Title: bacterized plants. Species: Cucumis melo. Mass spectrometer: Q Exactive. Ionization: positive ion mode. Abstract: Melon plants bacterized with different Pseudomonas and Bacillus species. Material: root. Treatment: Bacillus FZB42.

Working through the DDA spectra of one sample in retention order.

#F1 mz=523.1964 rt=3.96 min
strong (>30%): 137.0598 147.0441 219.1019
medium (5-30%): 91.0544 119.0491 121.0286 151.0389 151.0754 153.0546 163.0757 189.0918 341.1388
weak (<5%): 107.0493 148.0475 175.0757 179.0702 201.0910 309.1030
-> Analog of Lariciresinol p-coumarate (COc1cc(CC2COC(c3ccc(O)c(OC)c3)C2COC(=O)C=Cc2ccc(O)cc2)ccc1O); mass difference +15.9949, +O. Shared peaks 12, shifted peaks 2. Formula C29H30O9, [M+H]+. Suggests an extra oxygen (hydroxylated or oxidized form). Treat the relationship as a lead only.
Annotated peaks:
341.1388: C20H21O5+
219.1019: C13H15O3+
201.0910: C13H13O2+
189.0918: C12H13O2+
179.0702: C10H11O3+
175.0757: C11H11O2+
163.0757: C10H11O2+
153.0546: C8H9O3+
151.0754: C9H11O2+
147.0441: C9H7O2+
137.0598: C8H9O2+
119.0491: C8H7O+
107.0493: C7H7O+
91.0544: C7H7+

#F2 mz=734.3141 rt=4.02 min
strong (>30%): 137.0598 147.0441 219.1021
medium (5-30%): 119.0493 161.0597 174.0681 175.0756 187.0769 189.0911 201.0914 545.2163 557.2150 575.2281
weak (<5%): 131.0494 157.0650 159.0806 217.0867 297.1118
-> Ion C40H48NO12+, likely [M+NH4]+ of C40H44O12; structure open.
Annotated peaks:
575.2281: C33H35O9+
545.2163: C32H33O8+
297.1118: C18H17O4+
219.1021: C13H15O3+
201.0914: C13H13O2+
189.0911: C12H13O2+
175.0756: C11H11O2+
161.0597: C10H9O2+
159.0806: C11H11O+
157.0650: C11H9O+
147.0441: C9H7O2+
137.0598: C8H9O2+
131.0494: C9H7O+
119.0493: C8H7O+

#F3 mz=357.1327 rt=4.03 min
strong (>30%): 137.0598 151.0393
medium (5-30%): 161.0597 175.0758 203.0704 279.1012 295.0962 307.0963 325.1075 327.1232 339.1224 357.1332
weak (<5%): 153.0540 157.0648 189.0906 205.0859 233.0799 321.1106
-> Composition C20H21O6+; not identified further.
Annotated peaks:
357.1332: precursor
339.1224: C20H19O5+ loss of H2O
327.1232: C19H19O5+ loss of CH2O
325.1075: C19H17O5+ loss of CH4O
307.0963: C19H15O4+ loss of CH6O2
295.0962: C18H15O4+ loss of C2H6O2
279.1012: C18H15O3+ loss of C2H6O3
203.0704: C12H11O3+
175.0758: C11H11O2+
161.0597: C10H9O2+
151.0393: C8H7O3+
137.0598: C8H9O2+

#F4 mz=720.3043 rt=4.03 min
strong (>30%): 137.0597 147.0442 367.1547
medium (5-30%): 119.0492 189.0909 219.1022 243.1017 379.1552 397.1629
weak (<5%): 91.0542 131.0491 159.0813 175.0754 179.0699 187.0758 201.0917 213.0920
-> Ion C39H46NO12+, likely [M+NH4]+ of C39H42O12; structure open.
Annotated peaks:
379.1552: C23H23O5+
367.1547: C22H23O5+
243.1017: C15H15O3+
219.1022: C13H15O3+
189.0909: C12H13O2+
147.0442: C9H7O2+
137.0597: C8H9O2+
119.0492: C8H7O+

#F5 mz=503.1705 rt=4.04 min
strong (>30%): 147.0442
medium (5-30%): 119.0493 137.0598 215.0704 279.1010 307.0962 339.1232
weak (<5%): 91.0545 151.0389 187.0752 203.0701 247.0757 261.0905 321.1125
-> Ion C29H27O8+, likely [M+H]+ of C29H26O8; structure open.
Chance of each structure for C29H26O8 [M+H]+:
COc1cc(C2Oc3c(OC)cc(C=CC=O)cc3C2COC(=O)C=Cc2ccc(O)cc2)ccc1O, p=0.47
none of these, p=0.53
Annotated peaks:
339.1232: C20H19O5+
321.1125: C20H17O4+
307.0962: C19H15O4+
279.1010: C18H15O3+
215.0704: C13H11O3+
147.0442: C9H7O2+
137.0598: C8H9O2+
119.0493: C8H7O+
91.0545: C7H7+

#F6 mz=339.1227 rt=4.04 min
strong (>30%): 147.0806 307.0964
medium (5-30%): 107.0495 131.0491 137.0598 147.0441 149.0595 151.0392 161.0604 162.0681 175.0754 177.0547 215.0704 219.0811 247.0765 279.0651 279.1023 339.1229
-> Composition C20H19O5+; not identified further.
Annotated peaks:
339.1229: precursor
307.0964: C19H15O4+ loss of CH4O
279.1023: C18H15O3+ loss of C2H4O2
279.0651: C17H11O4+ loss of C3H8O
247.0765: C17H11O2+ loss of C3H8O3
219.0811: C16H11O+
215.0704: C13H11O3+
177.0547: C10H9O3+
175.0754: C11H11O2+
162.0681: C10H10O2+•
161.0604: C10H9O2+
151.0392: C8H7O3+
149.0595: C9H9O2+
147.0806: C10H11O+
147.0441: C9H7O2+
137.0598: C8H9O2+
131.0491: C9H7O+
107.0495: C7H7O+

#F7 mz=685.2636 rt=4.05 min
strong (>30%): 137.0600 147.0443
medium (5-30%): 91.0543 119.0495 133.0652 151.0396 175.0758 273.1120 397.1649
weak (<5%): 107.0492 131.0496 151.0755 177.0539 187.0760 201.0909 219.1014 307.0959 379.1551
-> Ion C39H41O11+, likely [M+H]+ of C39H40O11; structure open.
Annotated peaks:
397.1649: C23H25O6+
273.1120: C16H17O4+
175.0758: C11H11O2+
151.0396: C8H7O3+
147.0443: C9H7O2+
137.0600: C8H9O2+
133.0652: C9H9O+
119.0495: C8H7O+
91.0543: C7H7+

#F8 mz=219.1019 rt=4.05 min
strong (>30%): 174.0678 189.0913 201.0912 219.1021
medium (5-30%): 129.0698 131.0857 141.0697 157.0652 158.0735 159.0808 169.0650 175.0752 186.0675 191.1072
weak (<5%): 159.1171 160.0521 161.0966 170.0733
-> Composition C13H15O3+; not identified further.
Annotated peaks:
219.1021: precursor
201.0912: C13H13O2+ loss of H2O
191.1072: C12H15O2+ loss of CO
189.0913: C12H13O2+ loss of CH2O
186.0675: C12H10O2+•
175.0752: C11H11O2+ loss of C2H4O
174.0678: C11H10O2+•
169.0650: C12H9O+ loss of CH6O2
159.0808: C11H11O+ loss of C2H4O2
157.0652: C11H9O+ loss of C2H6O2
141.0697: C11H9+ loss of C2H6O3
131.0857: C10H11+ loss of C3H4O3
129.0698: C10H9+ loss of C3H6O3

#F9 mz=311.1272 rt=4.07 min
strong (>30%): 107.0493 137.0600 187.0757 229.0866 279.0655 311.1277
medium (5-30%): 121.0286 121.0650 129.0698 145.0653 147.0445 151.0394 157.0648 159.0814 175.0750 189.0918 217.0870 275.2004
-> Composition C19H19O4+; not identified further.
Annotated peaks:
311.1277: precursor
229.0866: C14H13O3+ loss of C5H6O
217.0870: C13H13O3+ loss of C6H6O
189.0918: C12H13O2+
187.0757: C12H11O2+
175.0750: C11H11O2+
159.0814: C11H11O+
157.0648: C11H9O+
151.0394: C8H7O3+
147.0445: C9H7O2+
145.0653: C10H9O+
137.0600: C8H9O2+
129.0698: C10H9+
121.0650: C8H9O+
121.0286: C7H5O2+
107.0493: C7H7O+

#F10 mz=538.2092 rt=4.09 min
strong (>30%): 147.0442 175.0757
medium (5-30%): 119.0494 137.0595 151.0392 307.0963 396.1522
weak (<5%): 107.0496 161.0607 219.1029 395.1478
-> Unassigned.

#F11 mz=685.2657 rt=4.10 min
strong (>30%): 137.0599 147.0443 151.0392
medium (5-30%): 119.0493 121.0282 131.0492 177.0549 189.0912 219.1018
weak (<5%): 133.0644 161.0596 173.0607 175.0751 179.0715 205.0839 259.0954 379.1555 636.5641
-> Ion C39H41O11+, likely [M+H]+ of C39H40O11; structure open.
Annotated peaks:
379.1555: C23H23O5+
219.1018: C13H15O3+
189.0912: C12H13O2+
177.0549: C10H9O3+
175.0751: C11H11O2+
161.0596: C10H9O2+
151.0392: C8H7O3+
147.0443: C9H7O2+
137.0599: C8H9O2+
131.0492: C9H7O+
121.0282: C7H5O2+
119.0493: C8H7O+

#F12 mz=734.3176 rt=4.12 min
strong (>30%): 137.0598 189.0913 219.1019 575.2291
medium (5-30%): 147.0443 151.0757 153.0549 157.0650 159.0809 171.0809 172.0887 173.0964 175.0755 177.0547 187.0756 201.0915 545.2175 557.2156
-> Ion C40H48NO12+, likely [M+NH4]+ of C40H44O12; structure open.
Annotated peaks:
575.2291: C33H35O9+
557.2156: C33H33O8+
545.2175: C32H33O8+
219.1019: C13H15O3+
201.0915: C13H13O2+
189.0913: C12H13O2+
187.0756: C12H11O2+
177.0547: C10H9O3+
175.0755: C11H11O2+
173.0964: C12H13O+
172.0887: C12H12O+•
171.0809: C12H11O+
159.0809: C11H11O+
157.0650: C11H9O+
153.0549: C8H9O3+
151.0757: C9H11O2+
147.0443: C9H7O2+
137.0598: C8H9O2+
